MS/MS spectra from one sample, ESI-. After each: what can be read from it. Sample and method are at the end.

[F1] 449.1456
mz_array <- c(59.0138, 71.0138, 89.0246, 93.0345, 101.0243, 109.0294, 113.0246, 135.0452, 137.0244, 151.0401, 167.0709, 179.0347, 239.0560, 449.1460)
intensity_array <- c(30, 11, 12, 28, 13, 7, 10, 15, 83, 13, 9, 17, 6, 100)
label <- c("C2H3O2-", "C3H3O2-", "C3H5O3-", "C6H5O-", "C4H5O3-", "C6H5O2-", "C5H5O3-", "C8H7O2-", "C7H5O3-", "C8H7O3-", "C9H11O3-", "C9H7O4-", "C11H11O6-", "precursor")
Interpretation: Ion C22H25O10-, likely [M-H]- of C22H26O10; structure open. (p = 0.99). CE 27.5.

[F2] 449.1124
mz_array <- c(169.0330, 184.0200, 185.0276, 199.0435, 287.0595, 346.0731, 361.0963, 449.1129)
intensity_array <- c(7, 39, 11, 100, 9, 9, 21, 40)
label <- c("C8H9O2S-", "C8H8O3S-•", "C8H9O3S-", "C9H11O3S-", "C12H15O6S-", NA, "C15H21O8S- (C3H4O3 lost)", "precursor")
Interpretation: Best formula C18H26O11S as [M-H]-; not identified further. CE 27.5.

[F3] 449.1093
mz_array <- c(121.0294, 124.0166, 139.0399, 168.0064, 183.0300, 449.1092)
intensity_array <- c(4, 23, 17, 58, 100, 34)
label <- c("C7H5O2-", "C6H4O3-•", "C7H7O3-", "C7H4O5-•", "C8H7O5-", "precursor")
Interpretation: Ion C21H21O11-, likely [M-H]- of C21H22O11; structure open. (p = 0.99). CE 27.5.
Chance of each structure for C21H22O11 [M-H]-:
- COc1cc(C(=O)O)cc(O)c1OC1OC(COC(=O)c2ccccc2)C(O)C(O)C1O (in silico) (19%)
- none of these (81%)

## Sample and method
Study organism: Taxus wallichiana var. chinensis
Mass spectrometer: Q Exactive
Data set: Reference metabolome of Taxus wallichiana var. chinensis, several tissues, redundant spectra removed
